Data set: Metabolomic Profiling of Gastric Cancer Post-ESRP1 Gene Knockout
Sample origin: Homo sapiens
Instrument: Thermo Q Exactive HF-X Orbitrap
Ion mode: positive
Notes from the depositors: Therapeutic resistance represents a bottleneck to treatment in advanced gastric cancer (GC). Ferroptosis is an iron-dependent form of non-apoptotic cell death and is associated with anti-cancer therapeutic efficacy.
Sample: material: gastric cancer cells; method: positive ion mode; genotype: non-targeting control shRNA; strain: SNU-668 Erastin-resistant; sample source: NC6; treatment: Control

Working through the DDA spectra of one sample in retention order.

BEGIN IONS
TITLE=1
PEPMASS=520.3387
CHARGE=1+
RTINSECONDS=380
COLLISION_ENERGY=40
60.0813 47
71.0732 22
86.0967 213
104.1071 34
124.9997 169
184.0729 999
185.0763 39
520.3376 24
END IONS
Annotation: LPC 18:2, C26H50NO7P, [M+H]+; lysophosphatidylcholine by its class-specific fragments.
Annotated peaks: m/z 60.0813 C3H10N+ | m/z 86.0967 C5H12N+ | m/z 124.9997 C2H6O4P+ | m/z 184.0729 C5H15NO4P+ | m/z 520.3376 C26H51NO7P+ (precursor)

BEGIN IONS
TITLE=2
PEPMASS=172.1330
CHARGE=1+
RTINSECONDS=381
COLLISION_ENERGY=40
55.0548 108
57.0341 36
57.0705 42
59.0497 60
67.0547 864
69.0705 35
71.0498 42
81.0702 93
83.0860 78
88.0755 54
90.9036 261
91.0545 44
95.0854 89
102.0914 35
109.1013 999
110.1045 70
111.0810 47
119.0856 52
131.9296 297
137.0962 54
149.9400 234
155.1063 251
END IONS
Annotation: Ion formula C9H18NO2+; adduct and structure open. Estimated probability 1.00.
Annotated peaks: m/z 55.0548 C4H7+ | m/z 57.0705 C4H9+ | m/z 59.0497 C3H7O+ | m/z 67.0547 C5H7+ | m/z 71.0498 C4H7O+ | m/z 81.0702 C6H9+ (loss of C3H9NO2) | m/z 83.0860 C6H11+ (loss of C3H7NO2) | m/z 91.0545 C7H7+ (loss of C2H11NO2) | m/z 95.0854 C7H11+ (loss of C2H7NO2) | m/z 109.1013 C8H13+ (loss of CH5NO2) | m/z 111.0810 C7H11O+ (loss of C2H7NO) | m/z 119.0856 C9H11+ (loss of 2 H2O + NH3) | m/z 137.0962 C9H13O+ (loss of H2O + NH3) | m/z 155.1063 C9H15O2+ (loss of NH3)

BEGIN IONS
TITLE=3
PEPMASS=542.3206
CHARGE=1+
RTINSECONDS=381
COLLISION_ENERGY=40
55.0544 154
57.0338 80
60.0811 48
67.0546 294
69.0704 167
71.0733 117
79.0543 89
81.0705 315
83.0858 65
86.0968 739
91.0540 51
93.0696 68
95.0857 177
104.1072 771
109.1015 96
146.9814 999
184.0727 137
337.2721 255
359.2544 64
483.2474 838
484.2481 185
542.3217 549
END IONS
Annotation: C26H50NNaO7P+; most likely C26H50NO7P as [M+Na]+. No structure assigned. Estimated probability 0.95.
Annotated peaks: m/z 55.0544 C4H7+ | m/z 57.0338 C3H5O+ | m/z 60.0811 C3H10N+ | m/z 67.0546 C5H7+ | m/z 69.0704 C5H9+ | m/z 79.0543 C6H7+ | m/z 81.0705 C6H9+ | m/z 83.0858 C6H11+ | m/z 86.0968 C5H12N+ | m/z 91.0540 C7H7+ | m/z 93.0696 C7H9+ | m/z 95.0857 C7H11+ | m/z 104.1072 C5H14NO+ | m/z 109.1015 C8H13+ | m/z 146.9814 C2H5NaO4P+ | m/z 337.2721 C19H38NaO3+ | m/z 483.2474 C23H41NaO7P+ (loss of C3H9N) | m/z 542.3217 C26H50NNaO7P+ (precursor)

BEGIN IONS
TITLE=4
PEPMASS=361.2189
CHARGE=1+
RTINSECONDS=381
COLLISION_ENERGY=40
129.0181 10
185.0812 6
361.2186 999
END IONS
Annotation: C16H34NaO7+; most likely C16H34O7 as [M+Na]+. No structure assigned. Another ion of the same compound would help confirm this. Estimated probability 0.92.
Annotated peaks: m/z 129.0181 C5H5O4+ | m/z 185.0812 C9H13O4+ | m/z 361.2186 C16H34NaO7+ (precursor)

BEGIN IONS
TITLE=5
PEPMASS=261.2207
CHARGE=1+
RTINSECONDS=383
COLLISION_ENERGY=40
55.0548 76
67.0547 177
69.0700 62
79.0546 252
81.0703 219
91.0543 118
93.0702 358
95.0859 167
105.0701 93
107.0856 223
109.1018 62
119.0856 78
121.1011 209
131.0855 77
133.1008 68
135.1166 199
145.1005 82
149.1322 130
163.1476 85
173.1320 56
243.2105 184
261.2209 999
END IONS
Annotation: Ion formula C18H29O+; adduct and structure open. Estimated probability 1.00.
Annotated peaks: m/z 55.0548 C4H7+ | m/z 67.0547 C5H7+ | m/z 69.0700 C5H9+ | m/z 79.0546 C6H7+ | m/z 81.0703 C6H9+ | m/z 91.0543 C7H7+ | m/z 93.0702 C7H9+ | m/z 95.0859 C7H11+ | m/z 105.0701 C8H9+ | m/z 107.0856 C8H11+ | m/z 109.1018 C8H13+ | m/z 119.0856 C9H11+ | m/z 121.1011 C9H13+ | m/z 131.0855 C10H11+ | m/z 133.1008 C10H13+ | m/z 135.1166 C10H15+ | m/z 145.1005 C11H13+ | m/z 149.1322 C11H17+ | m/z 163.1476 C12H19+ (loss of C6H10O) | m/z 173.1320 C13H17+ (loss of C5H12O) | m/z 243.2105 C18H27+ (loss of H2O) | m/z 261.2209 C18H29O+ (precursor)

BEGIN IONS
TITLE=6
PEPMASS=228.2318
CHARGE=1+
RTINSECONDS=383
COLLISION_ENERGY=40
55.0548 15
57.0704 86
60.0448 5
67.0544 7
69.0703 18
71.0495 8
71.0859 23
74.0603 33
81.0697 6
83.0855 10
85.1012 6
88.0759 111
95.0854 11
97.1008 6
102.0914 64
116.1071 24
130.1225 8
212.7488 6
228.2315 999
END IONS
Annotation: Tetradecanamide, CCCCCCCCCCCCCC(N)=O or a close isomer (C14H29NO, [M+H]+). Estimated probability 0.93.
Annotated peaks: m/z 55.0548 C4H7+ | m/z 57.0704 C4H9+ | m/z 60.0448 C2H6NO+ | m/z 67.0544 C5H7+ | m/z 69.0703 C5H9+ | m/z 71.0495 C4H7O+ | m/z 71.0859 C5H11+ | m/z 74.0603 C3H8NO+ | m/z 81.0697 C6H9+ | m/z 83.0855 C6H11+ | m/z 85.1012 C6H13+ | m/z 88.0759 C4H10NO+ | m/z 95.0854 C7H11+ | m/z 97.1008 C7H13+ | m/z 102.0914 C5H12NO+ | m/z 116.1071 C6H14NO+ | m/z 130.1225 C7H16NO+ (loss of C7H14) | m/z 228.2315 C14H30NO+ (precursor)
Ranked candidates for C14H29NO [M+H]+: Tetradecanamide, CCCCCCCCCCCCCC(N)=O (93%) | not listed (7%)

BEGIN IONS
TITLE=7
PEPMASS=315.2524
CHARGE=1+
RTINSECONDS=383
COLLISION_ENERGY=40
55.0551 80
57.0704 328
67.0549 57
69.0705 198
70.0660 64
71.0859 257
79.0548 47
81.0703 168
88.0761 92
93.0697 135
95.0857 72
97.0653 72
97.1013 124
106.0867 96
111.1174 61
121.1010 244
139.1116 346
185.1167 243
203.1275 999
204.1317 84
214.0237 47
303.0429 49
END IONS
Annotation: C18H35O4+; most likely C18H34O4 as [M+H]+. No structure assigned. Estimated probability 0.99.
Annotated peaks: m/z 55.0551 C4H7+ | m/z 57.0704 C4H9+ | m/z 67.0549 C5H7+ | m/z 69.0705 C5H9+ | m/z 71.0859 C5H11+ | m/z 79.0548 C6H7+ | m/z 81.0703 C6H9+ | m/z 93.0697 C7H9+ | m/z 95.0857 C7H11+ | m/z 97.0653 C6H9O+ | m/z 97.1013 C7H13+ | m/z 111.1174 C8H15+ | m/z 121.1010 C9H13+ | m/z 139.1116 C9H15O+ | m/z 185.1167 C10H17O3+ | m/z 203.1275 C10H19O4+
Ranked candidates for C18H34O4 [M+H]+: 10-(2-ethylhexoxy)-10-oxodecanoic acid, CCCCC(CC)COC(=O)CCCCCCCCC(=O)O (13%) | Dibutyl sebacate, CCCCOC(=O)CCCCCCCCC(=O)OCCCC (10%) | 10-octoxy-10-oxodecanoic acid, CCCCCCCCOC(=O)CCCCCCCCC(=O)O (5%) | not listed (72%)

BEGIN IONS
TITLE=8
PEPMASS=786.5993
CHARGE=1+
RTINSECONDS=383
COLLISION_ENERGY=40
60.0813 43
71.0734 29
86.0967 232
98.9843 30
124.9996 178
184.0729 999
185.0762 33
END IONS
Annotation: [M+H]+ of PC 36:2, C44H84NO8P (rule-based lipid annotation).
Annotated peaks: m/z 60.0813 C3H10N+ | m/z 86.0967 C5H12N+ | m/z 124.9996 C2H6O4P+ | m/z 184.0729 C5H15NO4P+

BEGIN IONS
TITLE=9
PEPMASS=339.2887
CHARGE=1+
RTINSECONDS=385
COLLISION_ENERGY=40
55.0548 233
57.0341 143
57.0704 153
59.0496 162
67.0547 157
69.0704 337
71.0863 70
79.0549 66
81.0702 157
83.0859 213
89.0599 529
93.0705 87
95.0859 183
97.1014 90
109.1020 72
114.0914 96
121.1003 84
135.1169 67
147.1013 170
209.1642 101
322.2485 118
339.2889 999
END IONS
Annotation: Ion formula C21H39O3+; adduct and structure open. Possibly formed in the source. Estimated probability 1.00.
Annotated peaks: m/z 55.0548 C4H7+ | m/z 57.0341 C3H5O+ | m/z 57.0704 C4H9+ | m/z 59.0496 C3H7O+ | m/z 67.0547 C5H7+ | m/z 69.0704 C5H9+ | m/z 71.0863 C5H11+ | m/z 79.0549 C6H7+ | m/z 81.0702 C6H9+ | m/z 83.0859 C6H11+ | m/z 93.0705 C7H9+ | m/z 95.0859 C7H11+ | m/z 97.1014 C7H13+ | m/z 109.1020 C8H13+ | m/z 121.1003 C9H13+ | m/z 135.1169 C10H15+ | m/z 147.1013 C7H15O3+ | m/z 339.2889 C21H39O3+ (precursor)

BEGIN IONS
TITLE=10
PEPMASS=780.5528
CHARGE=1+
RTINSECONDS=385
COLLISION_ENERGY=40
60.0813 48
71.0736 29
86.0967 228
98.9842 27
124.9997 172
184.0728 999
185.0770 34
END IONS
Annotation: PC 36:5, C44H78NO8P, [M+H]+; phosphatidylcholine by its class-specific fragments. Sum composition; the individual chains are not resolved.
Annotated peaks: m/z 60.0813 C3H10N+ | m/z 86.0967 C5H12N+ | m/z 124.9997 C2H6O4P+ | m/z 184.0728 C5H15NO4P+

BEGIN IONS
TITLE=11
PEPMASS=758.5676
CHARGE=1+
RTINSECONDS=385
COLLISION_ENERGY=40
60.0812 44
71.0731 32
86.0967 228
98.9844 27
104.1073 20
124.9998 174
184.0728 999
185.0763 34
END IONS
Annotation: PC 34:2, C42H80NO8P, [M+H]+; phosphatidylcholine by its class-specific fragments. Only the total of carbons and double bonds is known.
Annotated peaks: m/z 60.0812 C3H10N+ | m/z 86.0967 C5H12N+ | m/z 124.9998 C2H6O4P+ | m/z 184.0728 C5H15NO4P+

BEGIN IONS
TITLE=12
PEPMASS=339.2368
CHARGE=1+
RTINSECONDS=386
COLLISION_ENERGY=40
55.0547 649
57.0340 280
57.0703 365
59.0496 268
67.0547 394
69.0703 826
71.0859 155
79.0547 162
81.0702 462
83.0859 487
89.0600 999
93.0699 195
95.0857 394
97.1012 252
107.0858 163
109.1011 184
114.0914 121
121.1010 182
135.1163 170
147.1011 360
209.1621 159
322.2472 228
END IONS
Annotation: C16H35O7+; most likely C16H34O7 as [M+H]+. No structure assigned. Likely class: Organooxygen compounds. Estimated probability 0.96.
Annotated peaks: m/z 55.0547 C4H7+ | m/z 57.0340 C3H5O+ | m/z 57.0703 C4H9+ | m/z 59.0496 C3H7O+ | m/z 67.0547 C5H7+ | m/z 69.0703 C5H9+ | m/z 71.0859 C5H11+ | m/z 79.0547 C6H7+ | m/z 81.0702 C6H9+ | m/z 83.0859 C6H11+ | m/z 89.0600 C4H9O2+ | m/z 93.0699 C7H9+ | m/z 95.0857 C7H11+ | m/z 97.1012 C7H13+ | m/z 107.0858 C8H11+ | m/z 109.1011 C8H13+ | m/z 121.1010 C9H13+ | m/z 135.1163 C10H15+ | m/z 147.1011 C7H15O3+
Ranked candidates for C16H34O7 [M+H]+: CC(O)COC(C)COC(C)COC(C)COCCOCCO (9%) | CC(CO)OCC(C)OCC(C)OCC(C)OCCOCCO (in silico) (3%) | not listed (88%)

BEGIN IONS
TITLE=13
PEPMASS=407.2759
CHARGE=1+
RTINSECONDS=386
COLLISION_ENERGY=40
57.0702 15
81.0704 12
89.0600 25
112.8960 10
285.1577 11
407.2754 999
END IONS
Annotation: Ion formula C22H40NaO5+; adduct and structure open. Another ion of the same compound would help confirm this. Estimated probability 0.92.
Annotated peaks: m/z 57.0702 C4H9+ | m/z 81.0704 C6H9+ | m/z 407.2754 C22H40NaO5+ (precursor)

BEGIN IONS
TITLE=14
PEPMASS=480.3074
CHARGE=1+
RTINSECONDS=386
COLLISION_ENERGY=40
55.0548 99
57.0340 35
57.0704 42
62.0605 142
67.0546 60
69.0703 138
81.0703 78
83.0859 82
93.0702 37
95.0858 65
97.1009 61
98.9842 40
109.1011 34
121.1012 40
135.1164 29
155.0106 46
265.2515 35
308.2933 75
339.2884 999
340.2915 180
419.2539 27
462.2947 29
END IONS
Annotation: [M+H]+ of LPE 18:1, C23H46NO7P (rule-based lipid annotation). Double-bond position and branching are not determined.
Annotated peaks: m/z 55.0548 C4H7+ | m/z 57.0704 C4H9+ | m/z 62.0605 C2H8NO+ | m/z 67.0546 C5H7+ | m/z 69.0703 C5H9+ | m/z 81.0703 C6H9+ | m/z 83.0859 C6H11+ | m/z 95.0858 C7H11+ | m/z 97.1009 C7H13+ | m/z 98.9842 H4O4P+ | m/z 121.1012 C9H13+ | m/z 155.0106 C3H8O5P+ | m/z 339.2884 C21H39O3+

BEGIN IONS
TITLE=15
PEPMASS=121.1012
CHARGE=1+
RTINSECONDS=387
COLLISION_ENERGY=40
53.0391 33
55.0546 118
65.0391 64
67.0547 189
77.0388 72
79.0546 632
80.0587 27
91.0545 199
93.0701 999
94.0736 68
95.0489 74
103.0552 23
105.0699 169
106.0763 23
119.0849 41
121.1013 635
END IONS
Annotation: Ion formula C9H13+; adduct and structure open. Estimated probability 1.00.
Annotated peaks: m/z 55.0546 C4H7+ (loss of C5H6) | m/z 65.0391 C5H5+ (loss of C4H8) | m/z 67.0547 C5H7+ (loss of C4H6) | m/z 77.0388 C6H5+ (loss of C3H8) | m/z 79.0546 C6H7+ (loss of C3H6) | m/z 91.0545 C7H7+ (loss of C2H6) | m/z 93.0701 C7H9+ (loss of C2H4) | m/z 105.0699 C8H9+ (loss of CH4) | m/z 121.1013 C9H13+ (precursor)

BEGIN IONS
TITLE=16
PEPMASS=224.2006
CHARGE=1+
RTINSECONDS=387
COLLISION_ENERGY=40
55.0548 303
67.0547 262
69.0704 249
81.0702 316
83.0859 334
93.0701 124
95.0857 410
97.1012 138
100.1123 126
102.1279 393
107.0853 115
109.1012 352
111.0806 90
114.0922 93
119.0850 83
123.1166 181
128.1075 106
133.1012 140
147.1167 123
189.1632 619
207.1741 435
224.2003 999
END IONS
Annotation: Ion formula C14H26NO+; adduct and structure open. Estimated probability 0.98.
Annotated peaks: m/z 55.0548 C4H7+ | m/z 67.0547 C5H7+ | m/z 69.0704 C5H9+ | m/z 81.0702 C6H9+ | m/z 83.0859 C6H11+ | m/z 93.0701 C7H9+ | m/z 95.0857 C7H11+ | m/z 97.1012 C7H13+ | m/z 100.1123 C6H14N+ | m/z 102.1279 C6H16N+ | m/z 107.0853 C8H11+ | m/z 109.1012 C8H13+ | m/z 111.0806 C7H11O+ | m/z 114.0922 C6H12NO+ | m/z 119.0850 C9H11+ | m/z 123.1166 C9H15+ | m/z 128.1075 C7H14NO+ (loss of C7H12) | m/z 147.1167 C11H15+ (loss of C3H11NO) | m/z 189.1632 C14H21+ (loss of H2O + NH3) | m/z 207.1741 C14H23O+ (loss of NH3) | m/z 224.2003 C14H26NO+ (precursor)

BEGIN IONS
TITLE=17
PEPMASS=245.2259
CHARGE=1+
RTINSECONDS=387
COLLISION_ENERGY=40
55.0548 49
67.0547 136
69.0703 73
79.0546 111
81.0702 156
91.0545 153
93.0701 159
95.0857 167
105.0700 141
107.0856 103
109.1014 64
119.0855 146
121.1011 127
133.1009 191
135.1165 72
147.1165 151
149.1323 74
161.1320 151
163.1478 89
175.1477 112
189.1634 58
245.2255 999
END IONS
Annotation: Ion formula C18H29+; adduct and structure open. Estimated probability 1.00.
Annotated peaks: m/z 55.0548 C4H7+ | m/z 67.0547 C5H7+ | m/z 69.0703 C5H9+ | m/z 79.0546 C6H7+ | m/z 81.0702 C6H9+ | m/z 91.0545 C7H7+ | m/z 93.0701 C7H9+ | m/z 95.0857 C7H11+ | m/z 105.0700 C8H9+ | m/z 107.0856 C8H11+ | m/z 109.1014 C8H13+ | m/z 119.0855 C9H11+ | m/z 121.1011 C9H13+ | m/z 133.1009 C10H13+ | m/z 135.1165 C10H15+ | m/z 147.1165 C11H15+ (loss of C7H14) | m/z 149.1323 C11H17+ (loss of C7H12) | m/z 161.1320 C12H17+ (loss of C6H12) | m/z 163.1478 C12H19+ (loss of C6H10) | m/z 175.1477 C13H19+ (loss of C5H10) | m/z 189.1634 C14H21+ (loss of C4H8) | m/z 245.2255 C18H29+ (precursor)

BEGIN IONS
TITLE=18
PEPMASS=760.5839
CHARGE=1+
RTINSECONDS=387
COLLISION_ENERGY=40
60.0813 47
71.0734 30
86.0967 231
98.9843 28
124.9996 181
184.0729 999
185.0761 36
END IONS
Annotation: PC 34:1, C42H82NO8P, [M+H]+; phosphatidylcholine by its class-specific fragments.
Annotated peaks: m/z 60.0813 C3H10N+ | m/z 86.0967 C5H12N+ | m/z 124.9996 C2H6O4P+ | m/z 184.0729 C5H15NO4P+

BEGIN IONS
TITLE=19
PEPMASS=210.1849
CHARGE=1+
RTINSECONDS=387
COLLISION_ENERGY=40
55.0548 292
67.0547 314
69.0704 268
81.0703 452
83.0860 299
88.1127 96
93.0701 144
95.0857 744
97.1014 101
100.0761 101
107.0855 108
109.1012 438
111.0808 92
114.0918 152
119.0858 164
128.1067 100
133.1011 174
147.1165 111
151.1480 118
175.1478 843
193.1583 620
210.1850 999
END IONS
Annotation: Ion formula C13H24NO+; adduct and structure open. Estimated probability 0.96.
Annotated peaks: m/z 55.0548 C4H7+ | m/z 67.0547 C5H7+ | m/z 69.0704 C5H9+ | m/z 81.0703 C6H9+ | m/z 83.0860 C6H11+ | m/z 88.1127 C5H14N+ | m/z 93.0701 C7H9+ | m/z 95.0857 C7H11+ | m/z 97.1014 C7H13+ | m/z 100.0761 C5H10NO+ | m/z 107.0855 C8H11+ | m/z 109.1012 C8H13+ | m/z 111.0808 C7H11O+ (loss of C6H13N) | m/z 114.0918 C6H12NO+ (loss of C7H12) | m/z 128.1067 C7H14NO+ (loss of C6H10) | m/z 133.1011 C10H13+ (loss of C3H11NO) | m/z 147.1165 C11H15+ (loss of C2H9NO) | m/z 151.1480 C11H19+ (loss of C2H5NO) | m/z 175.1478 C13H19+ (loss of H2O + NH3) | m/z 193.1583 C13H21O+ (loss of NH3) | m/z 210.1850 C13H24NO+ (precursor)

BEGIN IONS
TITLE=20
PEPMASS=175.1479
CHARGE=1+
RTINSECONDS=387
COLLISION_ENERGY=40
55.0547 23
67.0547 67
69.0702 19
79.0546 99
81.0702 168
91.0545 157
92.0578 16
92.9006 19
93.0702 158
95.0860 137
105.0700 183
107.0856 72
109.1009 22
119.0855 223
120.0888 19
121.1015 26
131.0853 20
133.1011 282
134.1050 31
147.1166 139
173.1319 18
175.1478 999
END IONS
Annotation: Ion formula C13H19+; adduct and structure open. Estimated probability 1.00.
Annotated peaks: m/z 55.0547 C4H7+ | m/z 67.0547 C5H7+ | m/z 69.0702 C5H9+ | m/z 79.0546 C6H7+ (loss of C7H12) | m/z 81.0702 C6H9+ (loss of C7H10) | m/z 91.0545 C7H7+ (loss of C6H12) | m/z 93.0702 C7H9+ (loss of C6H10) | m/z 95.0860 C7H11+ (loss of C6H8) | m/z 105.0700 C8H9+ (loss of C5H10) | m/z 107.0856 C8H11+ (loss of C5H8) | m/z 109.1009 C8H13+ (loss of C5H6) | m/z 119.0855 C9H11+ (loss of C4H8) | m/z 121.1015 C9H13+ (loss of C4H6) | m/z 131.0853 C10H11+ (loss of C3H8) | m/z 133.1011 C10H13+ (loss of C3H6) | m/z 147.1166 C11H15+ (loss of C2H4) | m/z 175.1478 C13H19+ (precursor)

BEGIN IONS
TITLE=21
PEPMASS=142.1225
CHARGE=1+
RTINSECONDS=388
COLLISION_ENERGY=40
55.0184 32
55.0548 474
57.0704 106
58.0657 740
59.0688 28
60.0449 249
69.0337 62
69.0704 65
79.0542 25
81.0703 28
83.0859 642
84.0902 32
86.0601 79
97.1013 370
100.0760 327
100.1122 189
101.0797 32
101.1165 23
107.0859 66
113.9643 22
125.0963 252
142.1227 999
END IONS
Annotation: Ion formula C8H16NO+; adduct and structure open. Estimated probability 0.99.
Annotated peaks: m/z 55.0184 C3H3O+ (loss of C5H13N) | m/z 55.0548 C4H7+ (loss of C4H9NO) | m/z 57.0704 C4H9+ (loss of C4H7NO) | m/z 58.0657 C3H8N+ (loss of C5H8O) | m/z 60.0449 C2H6NO+ (loss of C6H10) | m/z 69.0337 C4H5O+ (loss of C4H11N) | m/z 69.0704 C5H9+ (loss of C3H7NO) | m/z 83.0859 C6H11+ (loss of C2H5NO) | m/z 86.0601 C4H8NO+ (loss of C4H8) | m/z 97.1013 C7H13+ (loss of CH3NO) | m/z 100.0760 C5H10NO+ (loss of C3H6) | m/z 100.1122 C6H14N+ (loss of C2H2O) | m/z 107.0859 C8H11+ (loss of H2O + NH3) | m/z 125.0963 C8H13O+ (loss of NH3) | m/z 142.1227 C8H16NO+ (precursor)

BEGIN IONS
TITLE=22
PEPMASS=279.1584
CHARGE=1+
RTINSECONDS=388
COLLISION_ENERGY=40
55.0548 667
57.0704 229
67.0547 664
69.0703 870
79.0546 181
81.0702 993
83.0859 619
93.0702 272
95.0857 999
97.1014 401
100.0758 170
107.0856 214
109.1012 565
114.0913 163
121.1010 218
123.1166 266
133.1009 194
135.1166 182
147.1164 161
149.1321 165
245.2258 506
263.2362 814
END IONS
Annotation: C16H23O4+; most likely C16H22O4 as [M+H]+. No structure assigned. Likely class: Benzene and substituted derivatives. Estimated probability 0.98.
Annotated peaks: m/z 55.0548 C4H7+ | m/z 57.0704 C4H9+ | m/z 67.0547 C5H7+ | m/z 69.0703 C5H9+ | m/z 79.0546 C6H7+ | m/z 81.0702 C6H9+ | m/z 83.0859 C6H11+ | m/z 93.0702 C7H9+ | m/z 95.0857 C7H11+ | m/z 97.1014 C7H13+ | m/z 107.0856 C8H11+ | m/z 109.1012 C8H13+ | m/z 121.1010 C9H13+ | m/z 123.1166 C9H15+ | m/z 133.1009 C10H13+ | m/z 135.1166 C10H15+ | m/z 147.1164 C11H15+ | m/z 149.1321 C11H17+
Ranked candidates for C16H22O4 [M+H]+: Dibutyl phthalate, CCCCOC(=O)c1ccccc1C(=O)OCCCC (30%) | Diisobutyl phthalate, CC(C)COC(=O)c1ccccc1C(=O)OCC(C)C (11%) | not listed (59%)

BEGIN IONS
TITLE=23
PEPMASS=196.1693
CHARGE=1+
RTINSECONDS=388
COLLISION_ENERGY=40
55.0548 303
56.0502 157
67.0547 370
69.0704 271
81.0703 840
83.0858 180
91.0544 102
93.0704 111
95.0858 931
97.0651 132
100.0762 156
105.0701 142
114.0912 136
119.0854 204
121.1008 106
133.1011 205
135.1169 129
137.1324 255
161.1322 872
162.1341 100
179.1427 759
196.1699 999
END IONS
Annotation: Ion formula C12H22NO+; adduct and structure open. Estimated probability 0.98.
Annotated peaks: m/z 55.0548 C4H7+ | m/z 56.0502 C3H6N+ | m/z 67.0547 C5H7+ | m/z 69.0704 C5H9+ | m/z 81.0703 C6H9+ | m/z 83.0858 C6H11+ | m/z 91.0544 C7H7+ | m/z 93.0704 C7H9+ | m/z 95.0858 C7H11+ | m/z 97.0651 C6H9O+ (loss of C6H13N) | m/z 100.0762 C5H10NO+ (loss of C7H12) | m/z 105.0701 C8H9+ (loss of C4H13NO) | m/z 114.0912 C6H12NO+ (loss of C6H10) | m/z 119.0854 C9H11+ (loss of C3H11NO) | m/z 121.1008 C9H13+ (loss of C3H9NO) | m/z 133.1011 C10H13+ (loss of C2H9NO) | m/z 135.1169 C10H15+ (loss of C2H7NO) | m/z 137.1324 C10H17+ (loss of C2H5NO) | m/z 161.1322 C12H17+ (loss of H2O + NH3) | m/z 179.1427 C12H19O+ (loss of NH3) | m/z 196.1699 C12H22NO+ (precursor)

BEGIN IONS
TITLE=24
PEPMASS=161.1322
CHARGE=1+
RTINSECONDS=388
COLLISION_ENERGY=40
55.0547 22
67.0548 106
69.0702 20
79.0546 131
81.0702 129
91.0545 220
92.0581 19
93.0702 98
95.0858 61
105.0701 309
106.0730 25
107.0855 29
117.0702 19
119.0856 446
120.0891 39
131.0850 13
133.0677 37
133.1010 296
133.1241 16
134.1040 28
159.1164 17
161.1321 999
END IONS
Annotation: Ion formula C12H17+; adduct and structure open. Estimated probability 0.99.
Annotated peaks: m/z 55.0547 C4H7+ | m/z 67.0548 C5H7+ (loss of C7H10) | m/z 69.0702 C5H9+ (loss of C7H8) | m/z 79.0546 C6H7+ (loss of C6H10) | m/z 81.0702 C6H9+ (loss of C6H8) | m/z 91.0545 C7H7+ (loss of C5H10) | m/z 93.0702 C7H9+ (loss of C5H8) | m/z 95.0858 C7H11+ (loss of C5H6) | m/z 105.0701 C8H9+ (loss of C4H8) | m/z 107.0855 C8H11+ (loss of C4H6) | m/z 117.0702 C9H9+ (loss of C3H8) | m/z 119.0856 C9H11+ (loss of C3H6) | m/z 133.1010 C10H13+ (loss of C2H4) | m/z 161.1321 C12H17+ (precursor)

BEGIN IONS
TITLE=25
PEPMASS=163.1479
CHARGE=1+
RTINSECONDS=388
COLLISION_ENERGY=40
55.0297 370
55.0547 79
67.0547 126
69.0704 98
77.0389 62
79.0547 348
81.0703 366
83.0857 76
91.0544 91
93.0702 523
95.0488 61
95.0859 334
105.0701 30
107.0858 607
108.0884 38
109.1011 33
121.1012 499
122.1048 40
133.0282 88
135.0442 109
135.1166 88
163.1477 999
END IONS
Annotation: Ion formula C12H19+; adduct and structure open. Estimated probability 1.00.
Annotated peaks: m/z 55.0547 C4H7+ | m/z 67.0547 C5H7+ (loss of C7H12) | m/z 69.0704 C5H9+ (loss of C7H10) | m/z 77.0389 C6H5+ (loss of C6H14) | m/z 79.0547 C6H7+ (loss of C6H12) | m/z 81.0703 C6H9+ (loss of C6H10) | m/z 83.0857 C6H11+ (loss of C6H8) | m/z 91.0544 C7H7+ (loss of C5H12) | m/z 93.0702 C7H9+ (loss of C5H10) | m/z 95.0859 C7H11+ (loss of C5H8) | m/z 105.0701 C8H9+ (loss of C4H10) | m/z 107.0858 C8H11+ (loss of C4H8) | m/z 109.1011 C8H13+ (loss of C4H6) | m/z 121.1012 C9H13+ (loss of C3H6) | m/z 135.1166 C10H15+ (loss of C2H4) | m/z 163.1477 C12H19+ (precursor)
